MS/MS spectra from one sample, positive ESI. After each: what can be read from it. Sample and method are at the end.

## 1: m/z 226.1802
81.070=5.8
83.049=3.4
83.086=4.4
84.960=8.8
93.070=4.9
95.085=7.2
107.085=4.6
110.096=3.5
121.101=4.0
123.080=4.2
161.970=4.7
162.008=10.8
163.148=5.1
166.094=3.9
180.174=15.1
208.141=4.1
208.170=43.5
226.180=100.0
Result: The ion is C13H24NO2+. Elutes at 450 s.
Fragment ions: m/z 81.070 C6H9+ loss of C7H15NO2 | m/z 83.049 C5H7O+ loss of C8H17NO | m/z 83.086 C6H11+ loss of C7H13NO2 | m/z 93.070 C7H9+ loss of C6H15NO2 | m/z 95.085 C7H11+ loss of C6H13NO2 | m/z 107.085 C8H11+ loss of C5H13NO2 | m/z 110.096 C7H12N+ loss of C6H12O2 | m/z 121.101 C9H13+ loss of C4H11NO2 | m/z 163.148 C12H19+ loss of CH5NO2 | m/z 180.174 C12H22N+ loss of CH2O2 | m/z 208.170 C13H22NO+ loss of H2O | m/z 226.180 C13H24NO2+ (precursor)

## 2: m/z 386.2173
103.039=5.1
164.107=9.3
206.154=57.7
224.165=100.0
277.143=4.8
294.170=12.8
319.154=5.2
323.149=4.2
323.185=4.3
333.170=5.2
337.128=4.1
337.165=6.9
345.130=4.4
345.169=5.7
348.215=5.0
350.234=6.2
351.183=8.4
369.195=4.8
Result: C19H32NO7+; most likely C19H31NO7 as [M+H]+. No structure assigned. Elutes at 470 s.
Fragment ions: m/z 103.039 C4H7O3+ | m/z 164.107 C10H14NO+ | m/z 206.154 C13H20NO+ loss of C6H12O6 | m/z 224.165 C13H22NO2+ loss of C6H10O5 | m/z 277.143 C16H21O4+ loss of C3H11NO3 | m/z 294.170 C16H24NO4+ loss of C3H8O3 | m/z 319.154 C18H23O5+ loss of CH9NO2 | m/z 323.149 C17H23O6+ loss of C2H9NO | m/z 323.185 C18H27O5+ loss of CH5NO2 | m/z 333.170 C19H25O5+ loss of 2 H2O + NH3 | m/z 337.165 C18H25O6+ loss of CH7NO

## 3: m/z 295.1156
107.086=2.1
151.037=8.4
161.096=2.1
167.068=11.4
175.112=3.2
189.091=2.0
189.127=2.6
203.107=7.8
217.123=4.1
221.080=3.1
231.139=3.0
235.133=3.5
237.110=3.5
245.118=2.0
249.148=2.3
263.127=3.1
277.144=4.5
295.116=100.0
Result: C13H20NaO6+; most likely C13H20O6 as [M+Na]+. No structure assigned. Elutes at 431 s.
Fragment ions: m/z 107.086 C8H11+ loss of C5H9NaO6 | m/z 151.037 C6H8NaO3+ loss of C7H12O3 | m/z 161.096 C11H13O+ loss of C2H7NaO5 | m/z 167.068 C7H12NaO3+ loss of C6H8O3 | m/z 175.112 C12H15O+ loss of CH5NaO5 | m/z 189.091 C12H13O2+ loss of CH7NaO4 | m/z 203.107 C13H15O2+ loss of H5NaO4 | m/z 237.110 C11H18NaO4+ loss of C2H2O2 | m/z 295.116 C13H20NaO6+ (precursor)

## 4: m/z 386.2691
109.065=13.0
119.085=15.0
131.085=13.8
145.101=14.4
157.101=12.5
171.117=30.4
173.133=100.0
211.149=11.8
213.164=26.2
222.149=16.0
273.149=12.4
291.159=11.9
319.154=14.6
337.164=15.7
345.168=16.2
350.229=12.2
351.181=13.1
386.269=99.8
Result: The ion is C24H36NO3+. Elutes at 482 s.
Fragment ions: m/z 109.065 C7H9O+ | m/z 119.085 C9H11+ | m/z 131.085 C10H11+ | m/z 145.101 C11H13+ | m/z 157.101 C12H13+ | m/z 171.117 C13H15+ | m/z 173.133 C13H17+ | m/z 213.164 C16H21+ loss of C8H15NO3 | m/z 222.149 C13H20NO2+ loss of C11H16O | m/z 273.149 C17H21O3+ loss of C7H15N | m/z 386.269 C24H36NO3+ (precursor)

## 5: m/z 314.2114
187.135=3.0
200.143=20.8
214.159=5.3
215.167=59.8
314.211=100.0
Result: C20H28NO2+; most likely C20H27NO2 as [M+H]+. No structure assigned. Elutes at 375 s.
Fragment ions: m/z 200.143 C14H18N+ loss of C6H10O2 | m/z 214.159 C15H20N+ loss of C5H8O2 | m/z 215.167 C15H21N+• | m/z 314.211 C20H28NO2+ (precursor)

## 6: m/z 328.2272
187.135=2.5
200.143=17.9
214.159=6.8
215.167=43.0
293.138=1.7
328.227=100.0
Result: The ion is C21H30NO2+. Elutes at 438 s.
Fragment ions: m/z 200.143 C14H18N+ loss of C7H12O2 | m/z 214.159 C15H20N+ loss of C6H10O2 | m/z 215.167 C15H21N+• | m/z 328.227 C21H30NO2+ (precursor)

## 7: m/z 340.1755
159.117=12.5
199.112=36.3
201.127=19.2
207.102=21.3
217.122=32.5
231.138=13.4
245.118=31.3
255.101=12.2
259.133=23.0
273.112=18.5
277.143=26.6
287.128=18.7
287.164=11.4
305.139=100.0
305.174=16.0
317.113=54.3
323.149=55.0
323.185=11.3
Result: C17H26NO6+; most likely C17H22O6 as [M+NH4]+. No structure assigned. Elutes at 376 s.
Fragment ions: m/z 159.117 C12H15+ loss of C5H11NO6 | m/z 199.112 C14H15O+ loss of C3H11NO5 | m/z 201.127 C14H17O+ loss of C3H9NO5 | m/z 207.102 C12H15O3+ loss of C5H11NO3 | m/z 217.122 C14H17O2+ loss of C3H9NO4 | m/z 231.138 C15H19O2+ loss of C2H7NO4 | m/z 245.118 C15H17O3+ loss of C2H9NO3 | m/z 255.101 C16H15O3+ loss of CH11NO3 | m/z 259.133 C16H19O3+ loss of CH7NO3 | m/z 273.112 C16H17O4+ loss of CH9NO2 | m/z 277.143 C16H21O4+ loss of CH5NO2 | m/z 287.128 C17H19O4+ loss of 2 H2O + NH3 | m/z 305.139 C17H21O5+ loss of H2O + NH3 | m/z 323.149 C17H23O6+ loss of NH3

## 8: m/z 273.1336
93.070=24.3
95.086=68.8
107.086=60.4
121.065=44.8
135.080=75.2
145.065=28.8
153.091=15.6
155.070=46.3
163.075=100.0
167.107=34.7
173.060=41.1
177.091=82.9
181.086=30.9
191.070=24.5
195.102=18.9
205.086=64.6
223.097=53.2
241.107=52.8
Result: C13H21O6+; most likely C13H20O6 as [M+H]+. No structure assigned. Elutes at 430 s.
Fragment ions: m/z 93.070 C7H9+ loss of C6H12O6 | m/z 95.086 C7H11+ loss of C6H10O6 | m/z 107.086 C8H11+ loss of C5H10O6 | m/z 121.065 C8H9O+ loss of C5H12O5 | m/z 135.080 C9H11O+ loss of C4H10O5 | m/z 145.065 C10H9O+ loss of C3H12O5 | m/z 153.091 C9H13O2+ loss of C4H8O4 | m/z 155.070 C8H11O3+ loss of C5H10O3 | m/z 163.075 C10H11O2+ loss of C3H10O4 | m/z 167.107 C10H15O2+ loss of C3H6O4 | m/z 173.060 C11H9O2+ loss of C2H12O4 | m/z 177.091 C11H13O2+ loss of C2H8O4 | m/z 181.086 C10H13O3+ loss of C3H8O3 | m/z 191.070 C11H11O3+ loss of C2H10O3 | m/z 195.102 C11H15O3+ loss of C2H6O3 | m/z 205.086 C12H13O3+ loss of CH8O3 | m/z 223.097 C12H15O4+ loss of CH6O2 | m/z 241.107 C12H17O5+ loss of CH4O

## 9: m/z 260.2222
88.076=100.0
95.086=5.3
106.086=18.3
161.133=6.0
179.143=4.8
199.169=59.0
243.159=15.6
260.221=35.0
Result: C14H30NO3+; most likely C14H29NO3 as [M+H]+. No structure assigned. Class: Fatty Acyls. Elutes at 469 s.
Candidates for C14H29NO3 [M+H]+, with the chance of each: N,N-bis(2-hydroxyethyl)decanamide, CCCCCCCCCC(=O)N(CCO)CCO (0.37) | 2-(2-hydroxyethylamino)ethyl decanoate, CCCCCCCCCC(=O)OCCNCCO (0.08) | none of these (0.55)
Fragment ions: m/z 88.076 C4H10NO+ loss of C10H20O2 | m/z 95.086 C7H11+ loss of C7H19NO3 | m/z 106.086 C4H12NO2+ loss of C10H18O | m/z 161.133 C12H17+ loss of C2H13NO3 | m/z 179.143 C12H19O+ loss of C2H11NO2 | m/z 199.169 C12H23O2+ loss of C2H7NO | m/z 260.221 C14H30NO3+ (precursor)

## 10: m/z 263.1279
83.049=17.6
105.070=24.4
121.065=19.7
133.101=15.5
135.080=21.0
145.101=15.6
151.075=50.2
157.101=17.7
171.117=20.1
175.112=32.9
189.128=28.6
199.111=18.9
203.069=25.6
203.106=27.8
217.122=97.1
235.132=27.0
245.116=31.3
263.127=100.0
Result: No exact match. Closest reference: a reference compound, CC(C(=O)O)=C1CCC2(C)CCC(=O)C(C)C2C1=O ([M+H]+ 265.1434), shifted by -2.0157 (-H2). So [M+H]+ of C15H18O4. Treat the relationship as a lead only. Elutes at 381 s.
Fragment ions: m/z 83.049 C5H7O+ loss of C10H12O3 | m/z 105.070 C8H9+ loss of C7H10O4 | m/z 121.065 C8H9O+ loss of C7H10O3 | m/z 133.101 C10H13+ loss of C5H6O4 | m/z 135.080 C9H11O+ loss of C6H8O3 | m/z 145.101 C11H13+ loss of C4H6O4 | m/z 151.075 C9H11O2+ loss of C6H8O2 | m/z 157.101 C12H13+ loss of C3H6O4 | m/z 171.117 C13H15+ loss of C2H4O4 | m/z 175.112 C12H15O+ loss of C3H4O3 | m/z 189.128 C13H17O+ loss of C2H2O3 | m/z 199.111 C14H15O+ loss of CH2O2 + H2O | m/z 203.106 C13H15O2+ loss of C2H4O2 | m/z 217.122 C14H17O2+ loss of CH2O2 | m/z 263.127 C15H19O4+ (precursor)

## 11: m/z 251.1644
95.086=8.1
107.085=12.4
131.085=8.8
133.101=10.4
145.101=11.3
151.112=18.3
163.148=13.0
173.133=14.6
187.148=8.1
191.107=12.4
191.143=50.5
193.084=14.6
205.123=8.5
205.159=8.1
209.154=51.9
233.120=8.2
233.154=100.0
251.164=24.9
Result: C15H23O3+; most likely C15H22O3 as [M+H]+. No structure assigned. Elutes at 468 s.
Fragment ions: m/z 95.086 C7H11+ loss of C8H12O3 | m/z 107.085 C8H11+ loss of C7H12O3 | m/z 131.085 C10H11+ loss of C5H12O3 | m/z 133.101 C10H13+ loss of C5H10O3 | m/z 145.101 C11H13+ loss of C4H10O3 | m/z 151.112 C10H15O+ loss of C5H8O2 | m/z 163.148 C12H19+ loss of C3H4O3 | m/z 173.133 C13H17+ loss of C2H6O3 | m/z 187.148 C14H19+ loss of CH2O2 + H2O | m/z 191.107 C12H15O2+ loss of C3H8O | m/z 191.143 C13H19O+ loss of C2H4O2 | m/z 205.123 C13H17O2+ loss of C2H6O | m/z 205.159 C14H21O+ loss of CH2O2 | m/z 209.154 C13H21O2+ loss of C2H2O | m/z 233.154 C15H21O2+ loss of H2O | m/z 251.164 C15H23O3+ (precursor)

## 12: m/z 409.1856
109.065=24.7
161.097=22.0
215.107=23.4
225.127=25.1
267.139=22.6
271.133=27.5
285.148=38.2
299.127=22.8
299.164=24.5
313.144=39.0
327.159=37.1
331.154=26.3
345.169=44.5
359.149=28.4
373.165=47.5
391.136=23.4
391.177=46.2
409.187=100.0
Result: C21H29O8+; most likely C21H28O8 as [M+H]+. No structure assigned. Elutes at 372 s.
Fragment ions: m/z 109.065 C7H9O+ | m/z 161.097 C11H13O+ | m/z 215.107 C14H15O2+ loss of C7H14O6 | m/z 225.127 C16H17O+ loss of C5H12O7 | m/z 267.139 C18H19O2+ loss of C3H10O6 | m/z 271.133 C17H19O3+ loss of C4H10O5 | m/z 285.148 C18H21O3+ loss of C3H8O5 | m/z 299.127 C18H19O4+ loss of C3H10O4 | m/z 299.164 C19H23O3+ loss of C2H6O5 | m/z 313.144 C19H21O4+ loss of C2H8O4 | m/z 327.159 C20H23O4+ loss of CH6O4 | m/z 331.154 C19H23O5+ loss of C2H6O3 | m/z 345.169 C20H25O5+ loss of CH2O2 + H2O | m/z 359.149 C20H23O6+ loss of CH6O2 | m/z 373.165 C21H25O6+ loss of 2 H2O | m/z 409.187 C21H29O8+ (precursor)

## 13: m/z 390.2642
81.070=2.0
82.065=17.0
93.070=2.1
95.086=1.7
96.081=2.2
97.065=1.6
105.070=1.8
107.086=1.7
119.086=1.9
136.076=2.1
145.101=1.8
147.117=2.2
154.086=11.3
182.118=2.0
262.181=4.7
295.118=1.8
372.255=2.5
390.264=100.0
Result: The ion is C23H36NO4+. Elutes at 372 s.
Fragment ions: m/z 81.070 C6H9+ | m/z 82.065 C5H8N+ | m/z 93.070 C7H9+ | m/z 95.086 C7H11+ | m/z 96.081 C6H10N+ | m/z 97.065 C6H9O+ | m/z 105.070 C8H9+ | m/z 107.086 C8H11+ | m/z 119.086 C9H11+ | m/z 136.076 C8H10NO+ | m/z 145.101 C11H13+ | m/z 147.117 C11H15+ | m/z 154.086 C8H12NO2+ | m/z 182.118 C10H16NO2+ | m/z 262.181 C16H24NO2+ loss of C7H12O2 | m/z 390.264 C23H36NO4+ (precursor)

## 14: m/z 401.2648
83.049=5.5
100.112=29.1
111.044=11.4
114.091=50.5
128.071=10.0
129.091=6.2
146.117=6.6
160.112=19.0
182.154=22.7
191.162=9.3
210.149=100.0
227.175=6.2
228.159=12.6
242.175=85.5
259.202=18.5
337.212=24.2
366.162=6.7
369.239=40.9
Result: C20H37N2O6+; most likely C20H36N2O6 as [M+H]+. No structure assigned. Class: Fatty Acyls. Elutes at 382 s.
Candidates for C20H36N2O6 [M+H]+, with the chance of each: COC(=O)CCCCC(=O)NCCCCCCNC(=O)CCCCC(=O)OC (0.24) | O=C(O)CCCCCC(=O)NCCCCCCNC(=O)CCCCCC(=O)O (0.03) | none of these (0.73)
Fragment ions: m/z 83.049 C5H7O+ | m/z 100.112 C6H14N+ | m/z 111.044 C6H7O2+ | m/z 114.091 C6H12NO+ | m/z 128.071 C6H10NO2+ | m/z 129.091 C7H13O2+ | m/z 146.117 C7H16NO2+ | m/z 160.112 C11H14N+ | m/z 182.154 C11H20NO+ | m/z 210.149 C12H20NO2+ loss of C8H17NO4 | m/z 227.175 C12H23N2O2+ loss of C8H14O4 | m/z 228.159 C12H22NO3+ loss of C8H15NO3 | m/z 242.175 C13H24NO3+ loss of C7H13NO3 | m/z 259.202 C13H27N2O3+ loss of C7H10O3 | m/z 337.212 C18H29N2O4+ loss of C2H8O2 | m/z 369.239 C19H33N2O5+ loss of CH4O

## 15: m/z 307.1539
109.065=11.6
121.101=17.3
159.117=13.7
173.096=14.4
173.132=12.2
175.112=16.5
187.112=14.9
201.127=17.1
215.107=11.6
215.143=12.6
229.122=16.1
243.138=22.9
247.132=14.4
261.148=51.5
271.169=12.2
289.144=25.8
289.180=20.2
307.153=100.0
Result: The ion is C17H23O5+. Elutes at 414 s.
Fragment ions: m/z 109.065 C7H9O+ loss of C10H14O4 | m/z 121.101 C9H13+ loss of C8H10O5 | m/z 159.117 C12H15+ loss of C5H8O5 | m/z 173.096 C12H13O+ loss of C5H10O4 | m/z 173.132 C13H17+ loss of C4H6O5 | m/z 175.112 C12H15O+ loss of C5H8O4 | m/z 187.112 C13H15O+ loss of C4H8O4 | m/z 201.127 C14H17O+ loss of C3H6O4 | m/z 215.107 C14H15O2+ loss of C3H8O3 | m/z 215.143 C15H19O+ loss of C2H4O4 | m/z 229.122 C15H17O2+ loss of C2H6O3 | m/z 243.138 C16H19O2+ loss of CH2O2 + H2O | m/z 247.132 C15H19O3+ loss of C2H4O2 | m/z 261.148 C16H21O3+ loss of CH2O2 | m/z 289.144 C17H21O4+ loss of H2O | m/z 307.153 C17H23O5+ (precursor)

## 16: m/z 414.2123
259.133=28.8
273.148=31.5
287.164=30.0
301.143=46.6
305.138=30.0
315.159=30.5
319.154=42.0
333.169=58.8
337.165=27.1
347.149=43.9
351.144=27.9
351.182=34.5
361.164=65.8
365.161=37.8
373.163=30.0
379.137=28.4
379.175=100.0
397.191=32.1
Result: C20H32NO8+; most likely C20H28O8 as [M+NH4]+. No structure assigned. Elutes at 396 s.
Fragment ions: m/z 273.148 C17H21O3+ loss of C3H11NO5 | m/z 287.164 C18H23O3+ loss of C2H9NO5 | m/z 301.143 C18H21O4+ loss of C2H11NO4 | m/z 305.138 C17H21O5+ loss of C3H11NO3 | m/z 315.159 C19H23O4+ loss of CH9NO4 | m/z 319.154 C18H23O5+ loss of C2H9NO3 | m/z 333.169 C19H25O5+ loss of CH7NO3 | m/z 337.165 C18H25O6+ loss of C2H7NO2 | m/z 347.149 C19H23O6+ loss of CH9NO2 | m/z 351.144 C18H23O7+ loss of C2H9NO | m/z 361.164 C20H25O6+ loss of 2 H2O + NH3 | m/z 379.175 C20H27O7+ loss of H2O + NH3

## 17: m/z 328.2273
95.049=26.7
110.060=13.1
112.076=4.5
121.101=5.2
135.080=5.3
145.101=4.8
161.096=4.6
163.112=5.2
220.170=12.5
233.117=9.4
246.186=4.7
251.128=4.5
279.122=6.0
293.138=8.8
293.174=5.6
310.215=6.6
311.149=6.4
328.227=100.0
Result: The ion is C21H30NO2+. Elutes at 463 s.
Fragment ions: m/z 95.049 C6H7O+ | m/z 110.060 C6H8NO+ | m/z 112.076 C6H10NO+ | m/z 121.101 C9H13+ | m/z 135.080 C9H11O+ loss of C12H19NO | m/z 145.101 C11H13+ loss of C10H17NO2 | m/z 161.096 C11H13O+ loss of C10H17NO | m/z 163.112 C11H15O+ loss of C10H15NO | m/z 220.170 C14H22NO+ loss of C7H8O | m/z 246.186 C16H24NO+ loss of C5H6O | m/z 328.227 C21H30NO2+ (precursor)

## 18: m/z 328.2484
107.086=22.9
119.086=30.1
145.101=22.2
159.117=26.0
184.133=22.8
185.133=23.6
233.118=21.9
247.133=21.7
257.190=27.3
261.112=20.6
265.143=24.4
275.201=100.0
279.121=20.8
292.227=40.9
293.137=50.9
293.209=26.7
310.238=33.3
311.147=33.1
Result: The ion is C18H34NO4+. Elutes at 403 s.
Fragment ions: m/z 107.086 C8H11+ | m/z 119.086 C9H11+ | m/z 145.101 C11H13+ loss of C7H21NO4 | m/z 159.117 C12H15+ loss of C6H19NO4 | m/z 184.133 C10H18NO2+ loss of C8H16O2 | m/z 257.190 C18H25O+ loss of H9NO3 | m/z 275.201 C18H27O2+ loss of 2 H2O + NH3 | m/z 292.227 C18H30NO2+ loss of 2 H2O | m/z 310.238 C18H32NO3+ loss of H2O

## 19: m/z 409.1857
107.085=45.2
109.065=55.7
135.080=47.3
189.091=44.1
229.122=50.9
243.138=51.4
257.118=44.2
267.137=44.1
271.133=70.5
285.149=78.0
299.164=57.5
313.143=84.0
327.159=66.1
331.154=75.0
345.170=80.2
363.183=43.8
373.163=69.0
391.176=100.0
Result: No annotation. Elutes at 397 s.

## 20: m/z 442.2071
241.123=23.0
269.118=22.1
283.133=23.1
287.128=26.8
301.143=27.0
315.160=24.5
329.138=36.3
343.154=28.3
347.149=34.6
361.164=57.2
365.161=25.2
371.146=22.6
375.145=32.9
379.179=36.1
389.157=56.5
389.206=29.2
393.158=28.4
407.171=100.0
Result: C21H32NO9+; most likely C21H28O9 as [M+NH4]+. No structure assigned. Elutes at 357 s.
Fragment ions: m/z 241.123 C16H17O2+ | m/z 283.133 C18H19O3+ loss of C3H13NO6 | m/z 301.143 C18H21O4+ loss of C3H11NO5 | m/z 315.160 C19H23O4+ loss of C2H9NO5 | m/z 329.138 C19H21O5+ loss of C2H11NO4 | m/z 343.154 C20H23O5+ loss of CH9NO4 | m/z 347.149 C19H23O6+ loss of C2H9NO3 | m/z 361.164 C20H25O6+ loss of CH7NO3 | m/z 375.145 C20H23O7+ loss of CH9NO2 | m/z 407.171 C21H27O8+ loss of H2O + NH3

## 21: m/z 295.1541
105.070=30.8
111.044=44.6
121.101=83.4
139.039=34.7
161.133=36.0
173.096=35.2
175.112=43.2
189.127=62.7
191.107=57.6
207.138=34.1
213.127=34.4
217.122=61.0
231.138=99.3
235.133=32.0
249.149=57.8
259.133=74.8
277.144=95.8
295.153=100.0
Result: C16H23O5+; most likely C16H22O5 as [M+H]+. No structure assigned. Elutes at 416 s.
Fragment ions: m/z 105.070 C8H9+ loss of C8H14O5 | m/z 111.044 C6H7O2+ loss of C10H16O3 | m/z 121.101 C9H13+ loss of C7H10O5 | m/z 139.039 C7H7O3+ loss of C9H16O2 | m/z 161.133 C12H17+ loss of C4H6O5 | m/z 173.096 C12H13O+ loss of C4H10O4 | m/z 175.112 C12H15O+ loss of C4H8O4 | m/z 189.127 C13H17O+ loss of C3H6O4 | m/z 191.107 C12H15O2+ loss of C4H8O3 | m/z 207.138 C13H19O2+ loss of C3H4O3 | m/z 213.127 C15H17O+ loss of CH6O4 | m/z 217.122 C14H17O2+ loss of C2H6O3 | m/z 231.138 C15H19O2+ loss of CH2O2 + H2O | m/z 235.133 C14H19O3+ loss of C2H4O2 | m/z 249.149 C15H21O3+ loss of CH2O2 | m/z 259.133 C16H19O3+ loss of 2 H2O | m/z 277.144 C16H21O4+ loss of H2O | m/z 295.153 C16H23O5+ (precursor)

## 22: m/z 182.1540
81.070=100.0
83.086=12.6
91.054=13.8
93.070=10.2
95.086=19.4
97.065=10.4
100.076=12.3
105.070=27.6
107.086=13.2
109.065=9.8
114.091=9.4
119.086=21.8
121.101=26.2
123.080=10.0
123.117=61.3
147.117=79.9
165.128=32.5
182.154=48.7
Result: The ion is C11H20NO+. Elutes at 445 s.
Fragment ions: m/z 81.070 C6H9+ loss of C5H11NO | m/z 83.086 C6H11+ loss of C5H9NO | m/z 91.054 C7H7+ loss of C4H13NO | m/z 93.070 C7H9+ loss of C4H11NO | m/z 95.086 C7H11+ loss of C4H9NO | m/z 97.065 C6H9O+ loss of C5H11N | m/z 100.076 C5H10NO+ loss of C6H10 | m/z 105.070 C8H9+ loss of C3H11NO | m/z 107.086 C8H11+ loss of C3H9NO | m/z 109.065 C7H9O+ loss of C4H11N | m/z 114.091 C6H12NO+ loss of C5H8 | m/z 119.086 C9H11+ loss of C2H9NO | m/z 121.101 C9H13+ loss of C2H7NO | m/z 123.117 C9H15+ loss of C2H5NO | m/z 147.117 C11H15+ loss of H2O + NH3 | m/z 165.128 C11H17O+ loss of NH3 | m/z 182.154 C11H20NO+ (precursor)

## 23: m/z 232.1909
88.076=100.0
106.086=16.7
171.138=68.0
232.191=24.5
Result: The ion is C12H26NO3+. Class: Fatty Acyls. Elutes at 372 s.
Fragment ions: m/z 88.076 C4H10NO+ loss of C8H16O2 | m/z 106.086 C4H12NO2+ loss of C8H14O | m/z 171.138 C10H19O2+ loss of C2H7NO | m/z 232.191 C12H26NO3+ (precursor)

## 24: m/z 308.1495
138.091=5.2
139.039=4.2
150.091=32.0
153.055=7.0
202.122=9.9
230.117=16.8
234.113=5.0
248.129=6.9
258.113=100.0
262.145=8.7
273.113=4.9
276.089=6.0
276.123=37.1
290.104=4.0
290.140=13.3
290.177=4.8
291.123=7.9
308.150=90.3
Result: C16H22NO5+; most likely C16H21NO5 as [M+H]+. No structure assigned. Elutes at 342 s.
Fragment ions: m/z 138.091 C8H12NO+ loss of C8H10O4 | m/z 139.039 C7H7O3+ loss of C9H15NO2 | m/z 150.091 C9H12NO+ loss of C7H10O4 | m/z 153.055 C8H9O3+ loss of C8H13NO2 | m/z 202.122 C13H16NO+ loss of C3H6O4 | m/z 230.117 C14H16NO2+ loss of C2H6O3 | m/z 234.113 C13H16NO3+ loss of C3H6O2 | m/z 248.129 C14H18NO3+ loss of C2H4O2 | m/z 258.113 C15H16NO3+ loss of CH6O2 | m/z 262.145 C15H20NO3+ loss of CH2O2 | m/z 273.113 C16H17O4+ loss of H2O + NH3 | m/z 276.123 C15H18NO4+ loss of CH4O | m/z 291.123 C16H19O5+ loss of NH3 | m/z 308.150 C16H22NO5+ (precursor)

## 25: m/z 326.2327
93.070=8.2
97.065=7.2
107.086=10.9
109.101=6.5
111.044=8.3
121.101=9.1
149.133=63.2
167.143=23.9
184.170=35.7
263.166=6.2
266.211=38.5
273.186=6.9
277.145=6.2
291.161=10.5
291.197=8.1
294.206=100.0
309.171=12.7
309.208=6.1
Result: The ion is C18H32NO4+. Elutes at 489 s.
Fragment ions: m/z 93.070 C7H9+ | m/z 97.065 C6H9O+ | m/z 107.086 C8H11+ | m/z 109.101 C8H13+ | m/z 111.044 C6H7O2+ | m/z 121.101 C9H13+ | m/z 149.133 C11H17+ loss of C7H15NO4 | m/z 167.143 C11H19O+ loss of C7H13NO3 | m/z 184.170 C11H22NO+ loss of C7H10O3 | m/z 266.211 C16H28NO2+ loss of C2H4O2 | m/z 273.186 C18H25O2+ loss of 2 H2O + NH3 | m/z 294.206 C17H28NO3+ loss of CH4O

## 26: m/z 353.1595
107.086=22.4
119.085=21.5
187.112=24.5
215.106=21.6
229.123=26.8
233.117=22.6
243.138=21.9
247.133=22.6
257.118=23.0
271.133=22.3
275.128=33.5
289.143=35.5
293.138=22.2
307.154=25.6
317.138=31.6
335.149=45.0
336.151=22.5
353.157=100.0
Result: No confident match or formula. Elutes at 373 s.

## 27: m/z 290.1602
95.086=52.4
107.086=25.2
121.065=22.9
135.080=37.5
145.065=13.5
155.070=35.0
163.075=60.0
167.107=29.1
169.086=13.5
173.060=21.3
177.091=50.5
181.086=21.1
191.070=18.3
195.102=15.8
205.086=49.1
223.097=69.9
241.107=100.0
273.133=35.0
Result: The ion is C13H24NO6+. Elutes at 431 s.
Fragment ions: m/z 95.086 C7H11+ loss of C6H13NO6 | m/z 107.086 C8H11+ loss of C5H13NO6 | m/z 121.065 C8H9O+ loss of C5H15NO5 | m/z 135.080 C9H11O+ loss of C4H13NO5 | m/z 145.065 C10H9O+ loss of C3H15NO5 | m/z 155.070 C8H11O3+ loss of C5H13NO3 | m/z 163.075 C10H11O2+ loss of C3H13NO4 | m/z 167.107 C10H15O2+ loss of C3H9NO4 | m/z 169.086 C9H13O3+ loss of C4H11NO3 | m/z 173.060 C11H9O2+ loss of C2H15NO4 | m/z 177.091 C11H13O2+ loss of C2H11NO4 | m/z 181.086 C10H13O3+ loss of C3H11NO3 | m/z 191.070 C11H11O3+ loss of C2H13NO3 | m/z 195.102 C11H15O3+ loss of C2H9NO3 | m/z 205.086 C12H13O3+ loss of CH11NO3 | m/z 223.097 C12H15O4+ loss of CH9NO2 | m/z 241.107 C12H17O5+ loss of CH7NO | m/z 273.133 C13H21O6+ loss of NH3

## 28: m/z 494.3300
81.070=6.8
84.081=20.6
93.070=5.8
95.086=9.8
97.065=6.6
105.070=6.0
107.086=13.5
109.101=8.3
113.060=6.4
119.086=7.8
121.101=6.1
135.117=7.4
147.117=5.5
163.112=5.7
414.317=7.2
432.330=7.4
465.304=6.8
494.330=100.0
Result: Best ion formula, uncertain: C28H48NO4S+. Elutes at 475 s.
Fragment ions: m/z 81.070 C6H9+ | m/z 84.081 C5H10N+ | m/z 93.070 C7H9+ | m/z 95.086 C7H11+ | m/z 97.065 C6H9O+ | m/z 105.070 C8H9+ | m/z 107.086 C8H11+ | m/z 109.101 C8H13+ | m/z 113.060 C6H9O2+ | m/z 119.086 C9H11+ | m/z 121.101 C9H13+ | m/z 135.117 C10H15+ | m/z 147.117 C11H15+ | m/z 163.112 C11H15O+ | m/z 432.330 C27H46NOS+ loss of CH2O3 | m/z 465.304 C27H45O4S+ loss of CH3N | m/z 494.330 C28H48NO4S+ (precursor)

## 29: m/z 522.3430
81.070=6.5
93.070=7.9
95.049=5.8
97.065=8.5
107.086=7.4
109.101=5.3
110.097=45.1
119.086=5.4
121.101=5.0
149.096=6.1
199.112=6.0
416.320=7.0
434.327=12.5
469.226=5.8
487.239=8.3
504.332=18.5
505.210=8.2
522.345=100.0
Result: Best ion formula, uncertain: C29H48NO7+. Elutes at 421 s.
Fragment ions: m/z 81.070 C6H9+ | m/z 93.070 C7H9+ | m/z 95.049 C6H7O+ | m/z 97.065 C6H9O+ | m/z 107.086 C8H11+ | m/z 109.101 C8H13+ | m/z 110.097 C7H12N+ | m/z 119.086 C9H11+ | m/z 121.101 C9H13+ | m/z 149.096 C10H13O+ | m/z 199.112 C14H15O+ | m/z 434.327 C26H44NO4+ loss of C3H4O3 | m/z 504.332 C29H46NO6+ loss of H2O | m/z 522.345 C29H48NO7+ (precursor)

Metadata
Source given for the study: environmental samples
Acquired on: Q Exactive
Preparation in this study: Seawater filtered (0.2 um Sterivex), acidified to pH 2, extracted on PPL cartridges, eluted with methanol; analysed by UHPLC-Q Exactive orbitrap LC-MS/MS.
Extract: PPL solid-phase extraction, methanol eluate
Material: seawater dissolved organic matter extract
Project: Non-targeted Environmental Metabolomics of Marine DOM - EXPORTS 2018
